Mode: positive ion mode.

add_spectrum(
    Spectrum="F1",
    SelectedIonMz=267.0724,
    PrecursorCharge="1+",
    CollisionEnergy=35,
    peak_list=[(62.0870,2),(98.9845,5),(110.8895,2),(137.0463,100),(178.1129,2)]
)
Ion formula C10H11N4O5+; adduct and structure open. (p = 0.91). RT 226 s.
Peak formulas, by exact mass: m/z 137.0463 C5H5N4O+
Ranked candidates for C10H10N4O5 [M+H]+: O=CC(CO)OC(C=O)n1cnc2c(=O)[nH]cnc21: 0.30; 5'-dehydroinosine, O=CC1OC(n2cnc3c(O)ncnc32)C(O)C1O: 0.04; other: 0.66

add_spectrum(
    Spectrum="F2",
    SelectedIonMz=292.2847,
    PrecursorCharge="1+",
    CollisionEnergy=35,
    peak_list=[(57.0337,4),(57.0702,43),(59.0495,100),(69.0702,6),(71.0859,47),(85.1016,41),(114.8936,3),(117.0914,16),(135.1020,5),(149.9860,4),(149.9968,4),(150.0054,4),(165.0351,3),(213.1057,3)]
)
Ion C16H38NO3+, likely [M+NH4]+ of C16H34O3; structure open. (p = 0.95). RT 226 s.
Peak formulas, by exact mass: m/z 135.1020 C6H15O3+; m/z 117.0914 C6H13O2+; m/z 85.1016 C6H13+; m/z 71.0859 C5H11+; m/z 69.0702 C5H9+; m/z 59.0495 C3H7O+; m/z 57.0702 C4H9+

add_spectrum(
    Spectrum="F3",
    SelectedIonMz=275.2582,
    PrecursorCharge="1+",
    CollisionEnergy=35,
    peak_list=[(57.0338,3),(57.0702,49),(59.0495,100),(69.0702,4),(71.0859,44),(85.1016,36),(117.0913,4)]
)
Ion C16H35O3+, likely [M+H]+ of C16H34O3; structure open. (p = 0.99). RT 229 s.
Peak formulas, by exact mass: m/z 117.0913 C6H13O2+; m/z 85.1016 C6H13+; m/z 71.0859 C5H11+; m/z 69.0702 C5H9+; m/z 59.0495 C3H7O+; m/z 57.0702 C4H9+
Ranked candidates for C16H34O3 [M+H]+: 1-(1-decoxypropan-2-yloxy)propan-2-ol, CCCCCCCCCCOCC(C)OCC(C)O: 0.11; CC(C)CCCC(C)CCOCC(C)OCC(C)O (in silico): 0.08; other: 0.81

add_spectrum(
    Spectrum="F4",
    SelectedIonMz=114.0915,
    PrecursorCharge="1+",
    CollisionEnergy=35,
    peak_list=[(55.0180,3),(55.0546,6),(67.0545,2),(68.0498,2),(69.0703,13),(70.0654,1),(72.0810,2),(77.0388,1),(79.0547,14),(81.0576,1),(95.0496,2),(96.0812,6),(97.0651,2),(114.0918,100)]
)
Ion formula C6H12NO+; adduct and structure open. (p = 1.00). RT 229 s.
Peak formulas, by exact mass: m/z 114.0918 C6H12NO+ precursor; m/z 97.0651 C6H9O+; m/z 96.0812 C6H10N+; m/z 79.0547 C6H7+; m/z 72.0810 C4H10N+; m/z 70.0654 C4H8N+; m/z 69.0703 C5H9+; m/z 68.0498 C4H6N+; m/z 67.0545 C5H7+; m/z 55.0546 C4H7+; m/z 55.0180 C3H3O+

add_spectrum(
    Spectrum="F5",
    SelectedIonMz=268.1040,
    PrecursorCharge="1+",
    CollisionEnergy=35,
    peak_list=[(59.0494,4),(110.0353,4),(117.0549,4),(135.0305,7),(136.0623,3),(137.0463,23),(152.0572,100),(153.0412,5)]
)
C10H13N5O4, [M+H]+: 2'-Deoxyguanosine or an isomer (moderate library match). N=c1nc(O)c2ncn(C3CC(O)C(CO)O3)c2[nH]1. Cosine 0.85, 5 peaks. RT 229 s.
Peak formulas, by exact mass: m/z 153.0412 C5H5N4O2+; m/z 152.0572 C5H6N5O+; m/z 135.0305 C5H3N4O+; m/z 117.0549 C5H9O3+; m/z 110.0353 C4H4N3O+

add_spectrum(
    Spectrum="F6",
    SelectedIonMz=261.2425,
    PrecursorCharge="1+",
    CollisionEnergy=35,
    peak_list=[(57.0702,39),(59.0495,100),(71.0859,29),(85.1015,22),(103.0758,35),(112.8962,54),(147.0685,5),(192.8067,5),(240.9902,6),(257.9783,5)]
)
Ion C15H33O3+, likely [M+H]+ of C15H32O3; structure open. (p = 0.97). RT 231 s.
Peak formulas, by exact mass: m/z 103.0758 C5H11O2+; m/z 85.1015 C6H13+; m/z 71.0859 C5H11+; m/z 59.0495 C3H7O+; m/z 57.0702 C4H9+
Ranked candidates for C15H32O3 [M+H]+: 1-[2-(2-methoxyethoxy)ethoxy]decane, CCCCCCCCCCOCCOCCOC: 0.45; other: 0.55

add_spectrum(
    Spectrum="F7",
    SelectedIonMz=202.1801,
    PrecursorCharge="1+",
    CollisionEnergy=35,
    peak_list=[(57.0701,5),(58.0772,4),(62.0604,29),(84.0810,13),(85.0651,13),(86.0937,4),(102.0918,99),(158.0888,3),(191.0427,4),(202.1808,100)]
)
Level 2: 4-Hydroxy-1-(2-hydroxyethyl)-2,2,6,6-tetramethylpiperidine | C11H23NO2 | [M+H]+ | CC1(C)CC(O)CC(C)(C)N1CCO. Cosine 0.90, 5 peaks. RT 231 s.
Peak formulas, by exact mass: m/z 202.1808 C11H24NO2+ precursor; m/z 102.0918 C5H12NO+; m/z 85.0651 C5H9O+; m/z 84.0810 C5H10N+ tetrahydropyridinium (piperidine type); m/z 62.0604 C2H8NO+; m/z 57.0701 C4H9+

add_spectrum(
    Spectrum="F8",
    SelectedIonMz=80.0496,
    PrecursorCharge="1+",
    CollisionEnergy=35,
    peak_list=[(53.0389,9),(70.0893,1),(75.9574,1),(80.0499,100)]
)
Ion formula C5H6N+; adduct and structure open. (p = 1.00). RT 232 s.
Peak formulas, by exact mass: m/z 80.0499 C5H6N+ precursor; m/z 53.0389 C4H5+

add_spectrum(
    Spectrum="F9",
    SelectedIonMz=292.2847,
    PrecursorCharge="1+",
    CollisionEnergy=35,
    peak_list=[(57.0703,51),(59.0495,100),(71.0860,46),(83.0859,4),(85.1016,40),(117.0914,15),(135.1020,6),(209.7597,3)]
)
Ion C16H38NO3+, likely [M+NH4]+ of C16H34O3; structure open. (p = 0.95). RT 233 s.
Peak formulas, by exact mass: m/z 135.1020 C6H15O3+; m/z 117.0914 C6H13O2+; m/z 85.1016 C6H13+; m/z 71.0860 C5H11+; m/z 59.0495 C3H7O+; m/z 57.0703 C4H9+

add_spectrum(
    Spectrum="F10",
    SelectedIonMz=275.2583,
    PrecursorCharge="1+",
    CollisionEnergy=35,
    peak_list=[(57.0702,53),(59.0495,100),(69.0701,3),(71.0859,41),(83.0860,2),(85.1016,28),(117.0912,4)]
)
Ion C16H35O3+, likely [M+H]+ of C16H34O3; structure open. (p = 0.99). RT 234 s.
Peak formulas, by exact mass: m/z 117.0912 C6H13O2+; m/z 85.1016 C6H13+; m/z 71.0859 C5H11+; m/z 59.0495 C3H7O+; m/z 57.0702 C4H9+
Ranked candidates for C16H34O3 [M+H]+: 1-(1-decoxypropan-2-yloxy)propan-2-ol, CCCCCCCCCCOCC(C)OCC(C)O: 0.11; CC(C)CCCC(C)CCOCC(C)OCC(C)O (in silico): 0.08; other: 0.81

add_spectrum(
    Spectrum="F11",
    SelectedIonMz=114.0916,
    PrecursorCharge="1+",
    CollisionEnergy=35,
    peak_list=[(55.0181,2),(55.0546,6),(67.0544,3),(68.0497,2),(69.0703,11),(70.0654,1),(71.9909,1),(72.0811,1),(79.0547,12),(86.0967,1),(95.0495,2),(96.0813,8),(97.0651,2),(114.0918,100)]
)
Ion formula C6H12NO+; adduct and structure open. (p = 1.00). RT 234 s.
Peak formulas, by exact mass: m/z 114.0918 C6H12NO+ precursor; m/z 97.0651 C6H9O+; m/z 96.0813 C6H10N+; m/z 86.0967 C5H12N+; m/z 79.0547 C6H7+; m/z 72.0811 C4H10N+; m/z 70.0654 C4H8N+; m/z 69.0703 C5H9+; m/z 68.0497 C4H6N+; m/z 67.0544 C5H7+; m/z 55.0546 C4H7+; m/z 55.0181 C3H3O+

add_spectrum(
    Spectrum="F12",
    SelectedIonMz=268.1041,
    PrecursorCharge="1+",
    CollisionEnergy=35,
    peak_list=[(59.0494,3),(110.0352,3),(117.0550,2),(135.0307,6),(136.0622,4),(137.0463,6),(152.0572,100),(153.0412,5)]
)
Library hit: 2'-Deoxyguanosine; C10H13N5O4; [M+H]+; N=c1nc(O)c2ncn(C3CC(O)C(CO)O3)c2[nH]1. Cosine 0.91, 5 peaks. RT 235 s.
Peak formulas, by exact mass: m/z 153.0412 C5H5N4O2+; m/z 152.0572 C5H6N5O+ from *n1cnc2c(O)nc(=N)[nH]c21; m/z 135.0307 C5H3N4O+; m/z 117.0550 C5H9O3+ from *C1CC(O)C(CO)O1; m/z 110.0352 C4H4N3O+

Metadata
Organism or sample type: Vibrio cholerae
Instrument: Thermo Fusion Orbitrap
This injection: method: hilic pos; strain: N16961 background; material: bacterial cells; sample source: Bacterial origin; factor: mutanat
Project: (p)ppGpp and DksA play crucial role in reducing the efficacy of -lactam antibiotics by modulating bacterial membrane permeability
